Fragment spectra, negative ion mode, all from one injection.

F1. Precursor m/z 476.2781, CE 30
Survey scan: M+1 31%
> 135.981 2
> 152.996 4
> 192.007 14 "C5H7NO5P-"
> 202.079 6
> 203.086 3
> 281.249 5 "C18H33O2-"
> 282.252 9
> 283.264 100 "C18H35O2-"
> 284.268 11
> 476.277 9 "precursor"
Identity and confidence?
Ion formula probably C23H43NO7P-. It comes off at 2.1 min.

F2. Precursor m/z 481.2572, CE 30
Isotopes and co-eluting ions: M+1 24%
> 61.988 3
> 152.996 16 "C3H6O5P-"
> 183.066 2
> 202.079 10
> 203.087 5
> 227.033 6 "C6H12O7P-"
> 253.217 100 "C16H29O2-"
> 254.221 9
> 481.251 10
Identity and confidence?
[M-H]- of LPG 16:1, C22H43O9P (rule-based lipid annotation). It comes off at 1.1 min.

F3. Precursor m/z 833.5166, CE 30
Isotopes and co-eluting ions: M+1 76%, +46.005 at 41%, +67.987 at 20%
> 92.928 4
> 152.996 14 "C3H6O5P-"
> 201.071 5
> 202.055 6
> 202.079 100
> 203.086 55
> 223.002 5 "C6H8O7P-"
> 241.011 18 "C6H10O8P-"
> 253.217 20 "C16H29O2-"
> 255.234 5 "C16H31O2-"
> 259.021 4
> 279.233 8 "C18H31O2-"
> 281.248 35 "C18H33O2-"
> 282.252 3
> 283.265 7 "C18H35O2-"
> 303.233 4 "C20H31O2-"
> 305.249 7 "C20H33O2-"
> 309.159 3
> 341.980 3
> 354.985 3
> 417.243 8
> 461.990 4
> 514.002 3
> 540.502 3
> 551.265 3
> 579.296 5 "C27H48O11P-"
> 616.960 3
> 833.518 21 "precursor"
Identity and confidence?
phosphatidylinositol; PI 16:1_18:1; C43H79O13P; [M-H]-. It comes off at 1.6 min.

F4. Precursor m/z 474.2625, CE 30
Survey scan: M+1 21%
> 179.035 3
> 192.006 8 "C5H7NO5P-"
> 201.070 2
> 202.079 100
> 203.086 52
> 281.249 81 "C18H33O2-"
> 282.252 9
Best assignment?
Formula only (level 4): C23H42NO7P, [M-H]-. It comes off at 2.2 min.

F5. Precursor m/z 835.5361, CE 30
> 140.976 13
> 142.973 9
> 152.996 30 "C3H6O5P-"
> 202.079 37
> 203.086 19
> 223.001 17 "C6H8O7P-"
> 241.012 66 "C6H10O8P-"
> 253.217 21 "C16H29O2-"
> 255.233 60 "C16H31O2-"
> 259.023 7 "C6H12O9P-"
> 281.249 73 "C18H33O2-"
> 282.252 13
> 283.264 33 "C18H35O2-"
> 297.038 13 "C9H14O9P-"
> 391.224 25 "C19H36O6P-"
> 419.255 9 "C21H40O6P-"
> 460.990 10
> 461.990 14
> 462.988 10
> 487.495 7
> 488.492 11
> 489.491 11
> 497.660 7
> 515.993 7
> 553.279 24 "C25H46O11P-"
> 571.289 7 "C25H48O12P-"
> 579.294 8 "C27H48O11P-"
> 835.533 100 "precursor"
What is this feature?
The ion is C43H80O13P-. It comes off at 1.5 min.

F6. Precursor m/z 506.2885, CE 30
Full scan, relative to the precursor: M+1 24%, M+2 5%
> 140.012 7 "C2H7NO4P-"
> 196.038 3
> 202.079 9
> 203.086 4
> 242.043 3
> 281.249 100 "C18H33O2-"
> 282.252 11
Which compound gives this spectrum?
Ion C24H45NO8P-, likely [M-H]- of C24H46NO8P; structure open. It comes off at 2.3 min.
Possible structures for C24H46NO8P [M-H]- (probability): CCCCCCCCC=CCCCCCCCC(=O)OCC(COP(=O)(O)OCCN)OC=O (in silico) 0.15; CCCCCCCCC=CCCCCCCCC(=O)OC(COC=O)COP(=O)(O)OCCN (in silico) 0.08; other 0.77

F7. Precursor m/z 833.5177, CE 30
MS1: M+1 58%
> 152.996 9 "C3H6O5P-"
> 201.071 3
> 202.058 2
> 202.079 100
> 203.086 50
> 223.002 6 "C6H8O7P-"
> 241.012 14 "C6H10O8P-"
> 253.217 16 "C16H29O2-"
> 254.223 2
> 255.234 4
> 279.234 4 "C18H31O2-"
> 281.248 27 "C18H33O2-"
> 282.255 2
> 283.265 6 "C18H35O2-"
> 297.038 4
> 305.250 3
> 306.252 3
> 391.228 2
> 417.241 8 "C21H38O6P-"
> 488.492 2
> 579.293 6 "C27H48O11P-"
> 833.519 21 "precursor"
What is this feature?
Fragments are those of a phosphatidylinositol. Mass fits PI 16:1_18:1, C43H79O13P, as [M-H]-. It comes off at 1.5 min.

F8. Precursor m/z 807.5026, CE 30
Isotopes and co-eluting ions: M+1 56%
> 152.996 24 "C3H6O5P-"
> 202.079 45
> 203.086 22
> 223.001 13 "C6H8O7P-"
> 225.186 6 "C14H25O2-"
> 241.012 56 "C6H10O8P-"
> 253.217 57 "C16H29O2-"
> 254.221 7
> 255.233 58 "C16H31O2-"
> 256.236 6
> 259.023 5 "C6H12O9P-"
> 267.233 10 "C17H31O2-"
> 279.233 14 "C18H31O2-"
> 280.237 4
> 281.249 100 "C18H33O2-"
> 282.252 21
> 283.265 13 "C18H35O2-"
> 297.038 9 "C9H14O9P-"
> 305.248 3
> 391.225 24 "C19H36O6P-"
> 419.256 3
> 492.347 8
> 551.262 5 "C25H44O11P-"
> 553.278 23 "C25H46O11P-"
> 554.280 4
> 571.291 6 "C25H48O12P-"
> 756.595 5
> 807.503 74 "precursor"
Identity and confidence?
PI 16:0_16:1, C41H77O13P, [M-H]-; phosphatidylinositol by its class-specific fragments. It comes off at 1.5 min.

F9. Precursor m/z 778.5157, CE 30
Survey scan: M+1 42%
> 168.044 3
> 202.079 30
> 203.086 15
> 224.071 2
> 239.201 5 "C15H27O2-"
> 253.188 2
> 253.217 100 "C16H29O2-"
> 254.221 11
> 255.234 2
> 267.233 43 "C17H31O2-"
> 268.237 5
> 277.218 3
> 279.233 17 "C18H31O2-"
> 281.249 14 "C18H33O2-"
> 478.294 2
> 492.338 3
> 728.544 5
> 729.545 2
Annotation?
Ion formula probably C41H78ClNO8P-. It comes off at 2.1 min.

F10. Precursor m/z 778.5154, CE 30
> 168.044 3
> 202.079 36
> 202.102 2
> 203.086 18
> 239.202 4 "C15H27O2-"
> 253.217 100 "C16H29O2-"
> 254.221 9
> 255.233 3
> 267.233 31 "C17H31O2-"
> 268.239 2
> 277.218 4
> 279.233 20 "C18H31O2-"
> 280.239 2
> 281.249 15 "C18H33O2-"
> 466.330 2
> 474.344 2
> 492.349 5
> 728.556 6
> 729.558 2
Identity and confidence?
Ion formula probably C41H78ClNO8P-. It comes off at 2.0 min.

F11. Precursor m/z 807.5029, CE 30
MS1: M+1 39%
> 152.996 14 "C3H6O5P-"
> 202.057 4
> 202.079 83
> 202.102 5
> 203.086 47
> 223.002 9 "C6H8O7P-"
> 241.012 32 "C6H10O8P-"
> 253.218 42 "C16H29O2-"
> 254.222 4
> 255.233 39 "C16H31O2-"
> 267.233 42 "C17H31O2-"
> 268.238 8
> 269.248 4 "C17H33O2-"
> 279.234 14 "C18H31O2-"
> 280.238 5
> 281.249 100 "C18H33O2-"
> 282.252 24
> 283.265 8 "C18H35O2-"
> 297.040 5 "C16H9O6-"
> 305.250 3
> 391.225 14 "C19H36O6P-"
> 419.258 3
> 492.346 4
> 551.266 4
> 553.277 13 "C25H46O11P-"
> 717.496 3
> 756.578 5
> 807.501 39 "precursor"
Annotation?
Head-group and chain ions give phosphatidylinositol: PI 16:0_16:1, C41H77O13P, [M-H]-. It comes off at 1.6 min.

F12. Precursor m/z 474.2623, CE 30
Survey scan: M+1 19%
> 135.980 4 "C2H3NO4P-"
> 138.937 2
> 179.035 7 "C9H7O4-"
> 192.007 7 "C5H7NO5P-"
> 202.058 2
> 202.079 100
> 203.086 50
> 281.249 100 "C18H33O2-"
> 282.253 9
What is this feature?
Ion C23H41NO7P-; neutral C23H42NO7P, RDBE 4; structure open. It comes off at 1.9 min.

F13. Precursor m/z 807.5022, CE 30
> 92.928 3
> 152.996 6 "C3H6O5P-"
> 168.044 4
> 202.079 45
> 203.086 24
> 223.003 3
> 224.069 3
> 241.012 12 "C6H10O8P-"
> 253.217 16 "C16H29O2-"
> 254.222 3
> 255.233 16 "C16H31O2-"
> 256.236 2
> 267.195 2
> 267.233 70 "C17H31O2-"
> 268.236 13
> 269.249 3
> 279.234 13 "C18H31O2-"
> 280.237 3
> 281.249 100 "C18H33O2-"
> 282.252 21
> 283.262 3
> 295.267 2
> 391.226 5
> 553.280 3
> 756.569 4
> 807.499 14 "precursor"
Identity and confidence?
Lipid PI 32:1 (C41H77O13P, [M-H]-); chains and positions are not fixed. It comes off at 1.7 min.

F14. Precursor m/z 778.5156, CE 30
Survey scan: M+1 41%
> 168.044 3
> 202.079 65
> 203.086 31
> 239.201 5 "C15H27O2-"
> 253.217 100 "C16H29O2-"
> 254.220 9
> 255.233 3
> 267.233 43 "C17H31O2-"
> 268.235 5
> 279.233 16 "C18H31O2-"
> 280.236 2
> 281.248 12 "C18H33O2-"
> 492.338 4
> 728.543 5
Which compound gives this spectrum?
Ion formula probably C41H78ClNO8P-. It comes off at 2.1 min.

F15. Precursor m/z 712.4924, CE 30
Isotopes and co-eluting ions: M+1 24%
> 78.959 2
> 119.976 3
> 122.976 3
> 135.980 5 "C2H3NO4P-"
> 202.079 37
> 203.086 19
> 253.217 100 "C16H29O2-"
> 254.221 13
> 255.233 14 "C16H31O2-"
> 279.233 2
> 281.249 50 "C18H33O2-"
> 282.252 6
> 283.264 27 "C18H35O2-"
> 284.266 3
> 284.975 2
> 712.490 8 "precursor"
Annotation?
Ion C39H71NO8P-, likely [M-H]- of C39H72NO8P; structure open. It comes off at 1.3 min.

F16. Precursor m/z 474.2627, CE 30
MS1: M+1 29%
> 135.046 2
> 135.981 5 "C2H3NO4P-"
> 192.007 8 "C5H7NO5P-"
> 202.055 3
> 202.079 68
> 203.086 35
> 281.249 100 "C18H33O2-"
> 282.252 11
> 283.335 2
> 437.209 2
Which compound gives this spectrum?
Ion C23H41NO7P-; neutral C23H42NO7P, RDBE 4; structure open. It comes off at 2.0 min.

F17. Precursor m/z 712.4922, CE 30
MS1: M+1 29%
> 78.959 3
> 94.039 3
> 135.981 4 "C2H3NO4P-"
> 202.079 100
> 202.102 5
> 203.086 48
> 226.089 3
> 253.217 70 "C16H29O2-"
> 254.222 8
> 255.235 10
> 281.249 32 "C18H33O2-"
> 282.253 3
> 283.265 15 "C18H35O2-"
> 314.184 4
> 350.272 3
> 712.496 6 "precursor"
Annotation?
Ion C39H71NO8P-, likely [M-H]- of C39H72NO8P; structure open. It comes off at 1.1 min.

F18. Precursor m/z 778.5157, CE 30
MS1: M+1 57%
> 168.043 3
> 201.071 3
> 202.079 77
> 203.086 39
> 239.203 5
> 253.217 100 "C16H29O2-"
> 254.220 11
> 255.234 2
> 267.233 41 "C17H31O2-"
> 268.236 3
> 277.219 4
> 279.233 15 "C18H31O2-"
> 281.249 14 "C18H33O2-"
> 492.341 4
> 728.553 5
Which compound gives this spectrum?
Ion formula probably C41H78ClNO8P-. It comes off at 2.2 min.

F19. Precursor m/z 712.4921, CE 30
> 80.029 3
> 99.009 10 "C4H3O3-"
> 119.090 3
> 152.998 4
> 187.097 4
> 201.068 3
> 202.079 100
> 202.102 5
> 203.086 51
> 253.217 60 "C16H29O2-"
> 254.222 9
> 255.234 8 "C16H31O2-"
> 281.248 31 "C18H33O2-"
> 282.252 3
> 283.264 17 "C18H35O2-"
> 504.220 4
> 712.500 4 "precursor"
What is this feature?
Ion C39H71NO8P-, likely [M-H]- of C39H72NO8P; structure open. Likely class: Glycerophospholipids. It comes off at 1.4 min.

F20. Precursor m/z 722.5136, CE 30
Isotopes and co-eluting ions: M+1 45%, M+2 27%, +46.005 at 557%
> 140.012 3
> 167.038 3
> 196.038 3
> 202.079 76
> 202.102 5
> 203.086 39
> 259.244 7
> 279.234 8 "C18H31O2-"
> 301.215 4
> 302.225 4
> 303.233 100 "C20H31O2-"
> 303.277 4
> 304.237 11
> 346.700 3
> 418.275 7
> 436.285 22 "C21H43NO6P-"
> 437.287 6
> 511.553 3
What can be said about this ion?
Ion C41H73NO7P-, likely [M-H]- of C41H74NO7P; structure open. Likely class: Glycerophospholipids. It comes off at 2.4 min.

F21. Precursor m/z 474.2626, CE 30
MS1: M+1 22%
> 135.980 4 "C2H3NO4P-"
> 192.007 7 "C5H7NO5P-"
> 202.079 7
> 203.086 3
> 281.248 100 "C18H33O2-"
> 282.252 10
Identity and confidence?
Formula C23H42NO7P ([M-H]-), rings plus double bonds: 4. No structure assigned. It comes off at 2.1 min.

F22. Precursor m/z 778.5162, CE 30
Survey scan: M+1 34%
> 168.044 4
> 202.079 31
> 203.086 15
> 239.202 4 "C15H27O2-"
> 253.217 100 "C16H29O2-"
> 254.221 11
> 255.233 3
> 265.219 2
> 267.233 36 "C17H31O2-"
> 268.238 3
> 277.217 2
> 279.233 15 "C18H31O2-"
> 280.239 3
> 281.248 24 "C18H33O2-"
> 282.252 2
> 464.318 4
> 474.335 3
> 492.349 6
> 728.552 7
What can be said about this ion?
Ion formula probably C41H78ClNO8P-. It comes off at 1.7 min.

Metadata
Acquired on: Thermo Orbitrap Exploris 120
Run type: pooled QC
Run details: material: Tumor cells; chromatography: HILIC; ACQUITY UPLC BEH Amide (150 x 2.1 mm, 1.7 μm)
Title: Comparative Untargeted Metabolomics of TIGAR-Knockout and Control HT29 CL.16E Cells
